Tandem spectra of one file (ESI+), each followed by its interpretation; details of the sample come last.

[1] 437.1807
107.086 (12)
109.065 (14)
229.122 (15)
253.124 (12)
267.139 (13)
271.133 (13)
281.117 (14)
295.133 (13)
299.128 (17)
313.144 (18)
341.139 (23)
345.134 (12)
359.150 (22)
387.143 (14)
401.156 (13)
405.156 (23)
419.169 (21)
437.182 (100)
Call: Likely formula C22H28O9 ([M+H]+, ion C22H29O9+). Observed at 379 s.
Fragment ions: 437.182: precursor; 405.156: C21H25O8+ (loss of CH4O); 359.150: C20H23O6+ (loss of C2H6O3); 345.134: C19H21O6+ (loss of C3H8O3); 341.139: C20H21O5+ (loss of C2H8O4); 313.144: C19H21O4+; 299.128: C18H19O4+; 295.133: C19H19O3+; 271.133: C17H19O3+; 267.139: C18H19O2+; 253.124: C17H17O2+; 229.122: C15H17O2+; 109.065: C7H9O+; 107.086: C8H11+

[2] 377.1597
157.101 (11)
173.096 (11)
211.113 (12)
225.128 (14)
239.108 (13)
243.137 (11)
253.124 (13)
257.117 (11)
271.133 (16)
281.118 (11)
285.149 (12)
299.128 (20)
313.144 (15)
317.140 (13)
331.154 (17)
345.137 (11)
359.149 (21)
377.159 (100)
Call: Ion formula C20H25O7+; adduct and structure open. Observed at 379 s.
Fragment ions: 377.159: precursor; 359.149: C20H23O6+ (loss of H2O); 331.154: C19H23O5+ (loss of CH2O2); 313.144: C19H21O4+ (loss of CH2O2 + H2O); 299.128: C18H19O4+ (loss of C2H6O3); 285.149: C18H21O3+ (loss of C2H4O4); 281.118: C18H17O3+ (loss of C2H8O4); 271.133: C17H19O3+; 257.117: C16H17O3+; 253.124: C17H17O2+; 225.128: C16H17O+; 211.113: C15H15O+; 173.096: C12H13O+; 157.101: C12H13+

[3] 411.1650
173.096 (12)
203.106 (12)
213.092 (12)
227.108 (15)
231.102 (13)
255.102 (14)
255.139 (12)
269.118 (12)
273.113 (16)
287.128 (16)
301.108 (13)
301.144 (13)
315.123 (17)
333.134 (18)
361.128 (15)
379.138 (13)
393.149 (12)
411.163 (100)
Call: Likely formula C20H26O9 ([M+H]+, ion C20H27O9+). Observed at 380 s.
Fragment ions: 411.163: precursor; 379.138: C19H23O8+ (loss of CH4O); 361.128: C19H21O7+ (loss of CH6O2); 333.134: C18H21O6+ (loss of C2H6O3); 315.123: C18H19O5+ (loss of C2H8O4); 301.144: C18H21O4+; 301.108: C17H17O5+; 287.128: C17H19O4+; 273.113: C16H17O4+; 269.118: C17H17O3+; 255.139: C17H19O2+; 231.102: C14H15O3+; 227.108: C15H15O2+; 203.106: C13H15O2+; 173.096: C12H13O+

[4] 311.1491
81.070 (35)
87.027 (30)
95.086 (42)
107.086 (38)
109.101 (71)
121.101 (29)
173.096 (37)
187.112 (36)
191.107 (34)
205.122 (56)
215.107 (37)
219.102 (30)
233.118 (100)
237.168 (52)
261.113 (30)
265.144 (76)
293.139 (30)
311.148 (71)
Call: Likely formula C16H22O6 ([M+H]+, ion C16H23O6+). Observed at 383 s.
Fragment ions: 311.148: precursor; 293.139: C16H21O5+ (loss of H2O); 265.144: C15H21O4+ (loss of CH2O2); 261.113: C15H17O4+ (loss of CH6O2); 233.118: C14H17O3+ (loss of C2H6O3); 219.102: C13H15O3+ (loss of C3H8O3); 215.107: C14H15O2+ (loss of C2H8O4); 205.122: C13H17O2+; 191.107: C12H15O2+; 187.112: C13H15O+; 173.096: C12H13O+; 121.101: C9H13+; 109.101: C8H13+; 107.086: C8H11+; 95.086: C7H11+; 81.070: C6H9+

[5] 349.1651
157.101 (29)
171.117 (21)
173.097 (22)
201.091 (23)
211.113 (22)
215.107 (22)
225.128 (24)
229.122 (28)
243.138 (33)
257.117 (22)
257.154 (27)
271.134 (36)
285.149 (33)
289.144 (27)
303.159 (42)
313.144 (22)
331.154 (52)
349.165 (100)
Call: Ion formula C19H25O6+; adduct and structure open. Observed at 383 s.
Fragment ions: 349.165: precursor; 331.154: C19H23O5+ (loss of H2O); 313.144: C19H21O4+ (loss of 2 H2O); 303.159: C18H23O4+ (loss of CH2O2); 289.144: C17H21O4+ (loss of C2H4O2); 285.149: C18H21O3+ (loss of CH2O2 + H2O); 271.134: C17H19O3+ (loss of C2H6O3); 257.154: C17H21O2+ (loss of C2H4O4); 243.138: C16H19O2+; 229.122: C15H17O2+; 225.128: C16H17O+; 215.107: C14H15O2+; 211.113: C15H15O+; 201.091: C13H13O2+; 173.097: C12H13O+; 171.117: C13H15+; 157.101: C12H13+

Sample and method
Source given for the study: environmental samples
Mass spectrometer: Q Exactive
Method: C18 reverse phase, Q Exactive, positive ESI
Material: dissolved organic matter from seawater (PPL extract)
Extract: solid phase extraction (PPL), methanol
Study: Lab ETNP 2017 and 2018
